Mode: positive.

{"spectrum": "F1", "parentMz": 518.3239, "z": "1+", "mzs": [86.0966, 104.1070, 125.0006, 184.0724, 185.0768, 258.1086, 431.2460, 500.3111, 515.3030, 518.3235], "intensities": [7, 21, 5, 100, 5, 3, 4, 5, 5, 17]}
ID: Level 3: LPC 18:3 | C26H48NO7P | [M+H]+. RT 6.0 min.
Peak assignments: 86.0966 = C5H12N+; 104.1070 = C5H14NO+; 125.0006 = C2H6O4P+; 184.0724 = C5H15NO4P+; 500.3111 = C26H47NO6P+ (H2O lost); 518.3235 = precursor

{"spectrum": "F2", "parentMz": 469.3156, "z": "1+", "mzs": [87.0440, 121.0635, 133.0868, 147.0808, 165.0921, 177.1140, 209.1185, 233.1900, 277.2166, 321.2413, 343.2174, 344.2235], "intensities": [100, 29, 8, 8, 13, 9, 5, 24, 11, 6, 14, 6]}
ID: C26H45O7+; most likely C26H44O7 as [M+H]+. No structure assigned. Estimated probability 0.95. RT 7.3 min.
Chance of each structure for C26H44O7 [M+H]+: 0.44 CCCCCCCCc1ccc(OCCOCCOCCOCCOCCOC(C)=O)cc1; 0.56 other
Peak assignments: 87.0440 = C4H7O2+; 147.0808 = C10H11O+; 233.1900 = C16H25O+; 277.2166 = C18H29O2+; 321.2413 = C20H33O3+

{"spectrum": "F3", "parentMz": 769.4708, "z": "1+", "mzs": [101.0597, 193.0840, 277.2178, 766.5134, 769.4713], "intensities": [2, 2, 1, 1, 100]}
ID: C39H70NaO13+; most likely C39H70O13 as [M+Na]+. No structure assigned. Another ion of the same compound would help confirm this. Estimated probability 0.92. RT 7.3 min.
Peak assignments: 101.0597 = C5H9O2+; 193.0840 = C9H14NaO3+; 769.4713 = precursor

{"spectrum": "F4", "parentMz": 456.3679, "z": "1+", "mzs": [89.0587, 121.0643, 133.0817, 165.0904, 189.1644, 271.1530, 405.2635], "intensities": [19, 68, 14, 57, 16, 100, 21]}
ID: C26H50NO5+; most likely C26H46O5 as [M+NH4]+. No structure assigned. Likely class: Benzene and substituted derivatives. Estimated probability 0.96. RT 7.8 min.
Chance of each structure for C26H46O5 [M+NH4]+: 0.13 CC(C)(C)CC(C)(C)c1ccc(OCCOCCOCCOCCOC(C)(C)C)cc1 (in silico); 0.87 other
Peak assignments: 121.0643 = C8H9O+; 165.0904 = C10H13O2+; 189.1644 = C14H21+; 271.1530 = C14H23O5+

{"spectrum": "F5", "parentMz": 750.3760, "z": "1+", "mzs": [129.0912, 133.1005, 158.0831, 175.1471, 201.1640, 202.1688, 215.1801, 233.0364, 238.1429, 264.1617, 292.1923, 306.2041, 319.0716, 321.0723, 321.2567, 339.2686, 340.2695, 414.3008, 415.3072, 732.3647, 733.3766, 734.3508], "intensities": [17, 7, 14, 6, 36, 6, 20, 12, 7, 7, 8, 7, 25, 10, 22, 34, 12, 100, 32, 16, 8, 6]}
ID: Best formula C39H49F2N7O6 as [M+H]+; not identified further. RT 7.9 min.
Peak assignments: 129.0912 = C7H13O2+; 133.1005 = C10H13+; 158.0831 = C5H9FN5+; 175.1471 = C13H19+; 264.1617 = C13H19FN5+; 732.3647 = C39H48F2N7O5+ (H2O lost)

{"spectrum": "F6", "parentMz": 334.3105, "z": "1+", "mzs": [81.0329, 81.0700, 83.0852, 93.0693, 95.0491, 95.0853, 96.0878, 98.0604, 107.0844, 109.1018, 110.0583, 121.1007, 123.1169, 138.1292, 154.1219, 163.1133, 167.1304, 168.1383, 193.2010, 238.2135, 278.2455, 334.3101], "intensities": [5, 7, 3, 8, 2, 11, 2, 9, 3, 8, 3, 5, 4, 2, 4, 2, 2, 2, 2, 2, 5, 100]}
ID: The ion is C22H40NO+. Estimated probability 1.00. RT 8.4 min.
Peak assignments: 81.0329 = C5H5O+; 81.0700 = C6H9+; 83.0852 = C6H11+; 93.0693 = C7H9+; 95.0491 = C6H7O+; 95.0853 = C7H11+; 98.0604 = C5H8NO+; 109.1018 = C8H13+; 121.1007 = C9H13+; 123.1169 = C9H15+; 154.1219 = C9H16NO+; 168.1383 = C10H18NO+; 334.3101 = precursor

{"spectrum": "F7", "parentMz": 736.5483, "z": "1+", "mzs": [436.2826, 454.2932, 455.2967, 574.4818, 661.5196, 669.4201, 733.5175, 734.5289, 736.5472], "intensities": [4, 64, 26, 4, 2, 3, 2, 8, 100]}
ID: C44H75NNaO6+; most likely C44H75NO6 as [M+Na]+. No structure assigned. Estimated probability 0.95. RT 9.9 min.
Chance of each structure for C44H75NO6 [M+Na]+: 0.08 CCCCCCCCC=CCCCCCCCC(=O)OC1CCC2(C)C(CCC3C2CC(O)C2(C)C(C(C)CCC(=O)NCC(=O)O)CCC32)C1 (in silico); 0.05 CCCCCCCCC=CCCCCCCCC(=O)OC1CC2C(CCC3CC(O)CCC32C)C2CCC(C(C)CCC(=O)NCC(=O)O)C12C (in silico); 0.03 CCCCCCCCC=CCCCCCCCC(=O)OC1CC2CC(O)CCC2(C)C2CCC3(C)C(C(C)CCC(=O)NCC(=O)O)CCC3C12 (in silico); 0.84 other
Peak assignments: 436.2826 = C26H39NNaO3+; 736.5472 = precursor

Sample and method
Organism: Homo sapiens
MS platform: maXis
Preparation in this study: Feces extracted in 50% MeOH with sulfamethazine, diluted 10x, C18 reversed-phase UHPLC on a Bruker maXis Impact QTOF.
Run details: treatment: with buffer; material: feces; extract: 50% methanol; method: C18 RP-UHPLC, Bruker maXis Impact; clinical group: HIV infection with opioid and methamphetamine addiction
Project: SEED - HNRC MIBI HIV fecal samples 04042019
Keywords: CMI, SEED, HIV, fecal, Human
